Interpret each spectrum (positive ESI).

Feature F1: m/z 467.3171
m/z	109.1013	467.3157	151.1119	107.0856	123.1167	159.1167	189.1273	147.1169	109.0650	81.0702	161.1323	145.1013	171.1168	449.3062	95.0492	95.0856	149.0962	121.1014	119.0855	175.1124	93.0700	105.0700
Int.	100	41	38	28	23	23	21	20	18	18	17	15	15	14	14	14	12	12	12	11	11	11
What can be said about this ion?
Ion formula C30H43O4+; adduct and structure open. Retention time: 200 s.

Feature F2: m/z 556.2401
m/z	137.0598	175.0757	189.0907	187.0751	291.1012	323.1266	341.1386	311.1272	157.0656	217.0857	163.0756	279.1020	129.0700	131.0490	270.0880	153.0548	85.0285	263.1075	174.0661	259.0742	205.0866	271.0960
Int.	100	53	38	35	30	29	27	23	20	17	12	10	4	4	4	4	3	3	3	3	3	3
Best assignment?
Fragments: 175.0757 C11H11O2+, 137.0598 C8H9O2+. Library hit: COc1cc(C(O)C2COC(c3ccc(OC4OC(CO)C(O)C(O)C4O)c(OC)c3)C2CO)ccc1O; C26H34O12; [M+NH4]+. Isomers are not excluded. Retention time: 104 s.

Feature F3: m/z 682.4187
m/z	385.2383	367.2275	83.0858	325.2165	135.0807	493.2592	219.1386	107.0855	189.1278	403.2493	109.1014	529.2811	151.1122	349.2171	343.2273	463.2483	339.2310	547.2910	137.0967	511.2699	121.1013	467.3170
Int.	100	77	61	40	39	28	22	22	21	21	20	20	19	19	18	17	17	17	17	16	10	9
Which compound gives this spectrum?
Likely formula C36H56O11 ([M+NH4]+, ion C36H60NO11+). Retention time: 174 s.

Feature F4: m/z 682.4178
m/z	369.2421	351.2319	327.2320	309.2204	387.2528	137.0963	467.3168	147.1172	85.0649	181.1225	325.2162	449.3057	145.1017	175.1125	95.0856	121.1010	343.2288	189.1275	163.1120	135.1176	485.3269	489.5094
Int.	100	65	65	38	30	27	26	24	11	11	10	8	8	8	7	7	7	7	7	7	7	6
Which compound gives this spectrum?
Likely formula C36H56O11 ([M+NH4]+, ion C36H60NO11+). Retention time: 216 s.

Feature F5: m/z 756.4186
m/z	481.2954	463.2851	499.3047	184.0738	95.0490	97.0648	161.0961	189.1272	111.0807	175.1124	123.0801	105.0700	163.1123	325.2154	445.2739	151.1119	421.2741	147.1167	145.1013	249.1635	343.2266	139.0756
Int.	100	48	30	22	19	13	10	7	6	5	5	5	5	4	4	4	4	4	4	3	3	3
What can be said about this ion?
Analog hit: Cucurbitacin B 2-O-beta-D-glucoside | CC(=O)OC(C)(C)C=CC(=O)C(C)(O)C1C(O)CC2(C)C3CC=C4C(CC(OC5OC(CO)C(O)C(O)C5O)C(=O)C4(C)C)C3(C)C(=O)CC12C | [M+NH4]+ | delta +18.0106 | +H2O. 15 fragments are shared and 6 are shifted. Ion formula C38H62NO14+. The scaffold is a hypothesis. Retention time: 217 s.

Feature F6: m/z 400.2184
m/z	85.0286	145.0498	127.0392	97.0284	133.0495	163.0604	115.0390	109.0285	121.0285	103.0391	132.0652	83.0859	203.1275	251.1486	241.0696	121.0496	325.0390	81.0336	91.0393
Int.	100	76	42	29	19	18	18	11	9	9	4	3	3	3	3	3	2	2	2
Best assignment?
Assigned ions: 163.0604 C6H11O5+, 145.0498 C6H9O4+, 133.0495 C5H9O4+, 127.0392 C6H7O3+, 97.0284 C5H5O2+, 85.0286 C4H5O2+. Likely formula C16H30O10 ([M+NH4]+, ion C16H34NO10+). Retention time: 114 s.
Candidates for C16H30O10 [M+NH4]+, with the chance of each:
- 13% CC(C)CCOC1OC(COC2OCC(O)C(O)C2O)C(O)C(O)C1O
- 7% CCCCCOC1OC(COC2OCC(O)C(O)C2O)C(O)C(O)C1O (in silico)
- 80% other

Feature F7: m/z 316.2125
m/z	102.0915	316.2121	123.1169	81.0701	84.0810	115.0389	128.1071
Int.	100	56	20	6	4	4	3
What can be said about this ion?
Fragments: 123.1169 C9H15+, 102.0915 C5H12NO+, 81.0701 C6H9+. Likely formula C16H29NO5 ([M+H]+, ion C16H30NO5+). Retention time: 108 s.
Candidates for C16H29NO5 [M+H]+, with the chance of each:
- 11% COC(=O)CCC(=O)OCCN1C(C)(C)CC(O)CC1(C)C
- 3% CC1(C)CC(OC(=O)CCCC(=O)O)CC(C)(C)N1CCO (in silico)
- 3% COC(=O)CCC(=O)OC1CC(C)(C)N(CCO)C(C)(C)C1 (in silico)
- 83% other

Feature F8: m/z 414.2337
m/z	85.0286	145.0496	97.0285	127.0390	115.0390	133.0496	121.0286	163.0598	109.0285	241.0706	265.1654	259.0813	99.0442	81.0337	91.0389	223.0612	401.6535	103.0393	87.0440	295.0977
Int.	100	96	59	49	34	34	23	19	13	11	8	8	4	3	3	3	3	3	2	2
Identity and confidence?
Likely formula C17H32O10 ([M+NH4]+, ion C17H36NO10+). Retention time: 141 s.
Candidates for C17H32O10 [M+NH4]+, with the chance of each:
- 42% hexyl 6-O-pentopyranosylhexopyranoside, CCCCCCOC1OC(COC2OCC(O)C(O)C2O)C(O)C(O)C1O
- 9% 1-Hexanol arabinosylglucoside, CCCCCCOC1OC(COC2OC(CO)C(O)C2O)C(O)C(O)C1O
- 49% other

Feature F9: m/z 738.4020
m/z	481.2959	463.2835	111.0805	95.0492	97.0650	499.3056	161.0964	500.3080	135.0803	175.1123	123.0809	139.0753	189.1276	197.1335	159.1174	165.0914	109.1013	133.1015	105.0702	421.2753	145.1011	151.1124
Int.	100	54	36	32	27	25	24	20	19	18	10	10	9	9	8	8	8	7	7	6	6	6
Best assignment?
Ion formula C38H60NO13+; adduct and structure open. Retention time: 205 s.

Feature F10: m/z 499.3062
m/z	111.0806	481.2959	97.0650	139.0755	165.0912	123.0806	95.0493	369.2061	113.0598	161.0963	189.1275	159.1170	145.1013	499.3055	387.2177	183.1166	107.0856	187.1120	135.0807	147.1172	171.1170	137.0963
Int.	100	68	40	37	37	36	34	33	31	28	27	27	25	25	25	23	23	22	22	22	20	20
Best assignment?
Fragment formulas: 481.2959 C30H41O5+, 165.0912 C10H13O2+, 139.0755 C8H11O2+, 123.0806 C8H11O+, 111.0806 C7H11O+, 97.0650 C6H9O+. Ion formula C30H43O6+; adduct and structure open. Retention time: 192 s.

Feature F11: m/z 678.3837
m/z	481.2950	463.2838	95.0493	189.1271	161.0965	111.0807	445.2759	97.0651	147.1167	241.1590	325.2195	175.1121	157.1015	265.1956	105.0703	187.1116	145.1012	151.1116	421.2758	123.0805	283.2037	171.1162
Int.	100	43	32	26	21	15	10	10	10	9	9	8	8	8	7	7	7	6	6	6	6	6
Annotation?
Ion formula C36H56NO11+; adduct and structure open. Likely class: Steroids and steroid derivatives. Retention time: 224 s.

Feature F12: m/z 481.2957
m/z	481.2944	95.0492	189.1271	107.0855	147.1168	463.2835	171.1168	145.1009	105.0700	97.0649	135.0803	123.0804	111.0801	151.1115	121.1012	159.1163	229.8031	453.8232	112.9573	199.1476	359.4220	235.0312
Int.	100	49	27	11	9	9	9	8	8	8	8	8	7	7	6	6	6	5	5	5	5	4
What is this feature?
Ion formula C30H41O5+; adduct and structure open. Retention time: 219 s.

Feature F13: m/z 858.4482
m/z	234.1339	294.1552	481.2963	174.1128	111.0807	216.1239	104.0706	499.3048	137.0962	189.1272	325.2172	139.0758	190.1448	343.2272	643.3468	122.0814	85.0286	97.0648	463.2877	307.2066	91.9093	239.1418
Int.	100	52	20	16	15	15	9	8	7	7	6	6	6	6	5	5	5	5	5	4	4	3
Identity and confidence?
Ion formula C42H68NO17+; adduct and structure open. Retention time: 175 s.

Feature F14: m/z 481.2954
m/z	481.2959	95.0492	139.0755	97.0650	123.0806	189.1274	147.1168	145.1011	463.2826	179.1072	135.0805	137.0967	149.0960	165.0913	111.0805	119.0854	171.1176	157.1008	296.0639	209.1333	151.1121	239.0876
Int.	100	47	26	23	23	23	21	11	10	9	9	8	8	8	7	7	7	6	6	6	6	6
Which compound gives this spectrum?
Ion formula C30H41O5+; adduct and structure open. Likely class: Steroids and steroid derivatives. Possibly formed in the source. Retention time: 193 s.

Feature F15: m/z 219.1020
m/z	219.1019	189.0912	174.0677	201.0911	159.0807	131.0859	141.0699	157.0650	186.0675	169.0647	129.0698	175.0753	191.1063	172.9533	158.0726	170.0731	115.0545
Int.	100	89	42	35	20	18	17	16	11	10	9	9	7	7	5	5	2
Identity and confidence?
Main product ions: 201.0911 C13H13O2+, 189.0912 C12H13O2+, 159.0807 C11H11O+. Ion formula C13H15O3+; adduct and structure open. Retention time: 140 s.

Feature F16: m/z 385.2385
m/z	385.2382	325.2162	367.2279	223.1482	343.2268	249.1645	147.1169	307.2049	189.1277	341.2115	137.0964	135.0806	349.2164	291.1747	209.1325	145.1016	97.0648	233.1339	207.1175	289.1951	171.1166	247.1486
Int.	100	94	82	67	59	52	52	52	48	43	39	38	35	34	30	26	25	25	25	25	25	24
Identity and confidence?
Ion formula C24H33O4+; adduct and structure open. Possibly formed in the source. Retention time: 192 s.

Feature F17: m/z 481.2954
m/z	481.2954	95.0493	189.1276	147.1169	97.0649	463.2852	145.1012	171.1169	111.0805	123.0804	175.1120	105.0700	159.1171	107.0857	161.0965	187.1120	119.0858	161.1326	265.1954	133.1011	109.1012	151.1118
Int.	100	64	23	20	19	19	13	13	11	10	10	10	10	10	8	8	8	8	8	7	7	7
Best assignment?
Ion formula C30H41O5+; adduct and structure open. Possibly formed in the source. Retention time: 224 s.

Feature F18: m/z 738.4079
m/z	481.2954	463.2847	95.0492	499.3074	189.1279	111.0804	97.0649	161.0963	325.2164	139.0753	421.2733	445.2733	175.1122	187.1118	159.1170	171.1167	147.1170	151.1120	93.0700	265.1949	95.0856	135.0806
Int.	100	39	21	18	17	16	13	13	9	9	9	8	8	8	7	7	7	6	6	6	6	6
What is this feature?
[M+NH4]+ of C38H56O13. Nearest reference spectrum Cucurbitacin B 2-O-beta-D-glucoside, CC(=O)OC(C)(C)C=CC(=O)C(C)(O)C1C(O)CC2(C)C3CC=C4C(CC(OC5OC(CO)C(O)C(O)C5O)C(=O)C4(C)C)C3(C)C(=O)CC12C; the fit is partial, so an isomer is as likely. Retention time: 214 s.

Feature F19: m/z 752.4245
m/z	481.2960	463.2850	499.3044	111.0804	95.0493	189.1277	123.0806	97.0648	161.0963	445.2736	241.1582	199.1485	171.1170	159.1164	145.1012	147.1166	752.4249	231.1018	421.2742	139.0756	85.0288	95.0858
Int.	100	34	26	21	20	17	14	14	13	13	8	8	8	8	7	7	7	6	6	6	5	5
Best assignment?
Fragment formulas: 499.3044 C30H43O6+, 481.2960 C30H41O5+. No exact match. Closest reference: Cucurbitacin B 2-O-beta-D-glucoside, CC(=O)OC(C)(C)C=CC(=O)C(C)(O)C1C(O)CC2(C)C3CC=C4C(CC(OC5OC(CO)C(O)C(O)C5O)C(=O)C4(C)C)C3(C)C(=O)CC12C ([M+NH4]+ 738.4059), shifted by +14.0157 (+CH2). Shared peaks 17, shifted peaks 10. That gives C39H58O13 ([M+NH4]+). The link is tentative. Retention time: 224 s.

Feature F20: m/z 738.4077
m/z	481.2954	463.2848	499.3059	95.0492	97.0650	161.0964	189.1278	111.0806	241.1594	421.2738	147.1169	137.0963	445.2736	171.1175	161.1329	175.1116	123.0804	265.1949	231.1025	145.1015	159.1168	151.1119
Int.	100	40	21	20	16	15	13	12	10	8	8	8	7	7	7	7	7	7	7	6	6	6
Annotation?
Fragments: 481.2954 C30H41O5+, 95.0492 C6H7O+. Formula C38H56O13, ion [M+NH4]+. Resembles Cucurbitacin B 2-O-beta-D-glucoside (CC(=O)OC(C)(C)C=CC(=O)C(C)(O)C1C(O)CC2(C)C3CC=C4C(CC(OC5OC(CO)C(O)C(O)C5O)C(=O)C4(C)C)C3(C)C(=O)CC12C) but not peak for peak; possibly an isomer. Retention time: 219 s.

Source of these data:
Species: Cucumis melo
Instrument: Q Exactive
Preparation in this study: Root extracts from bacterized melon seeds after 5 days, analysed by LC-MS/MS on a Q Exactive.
Material: seed root
Treatment: uninoculated control
Setting: root position: mitad
Time: 5 days
Title: Bacterized roots 3
Keywords: bacterial interactions
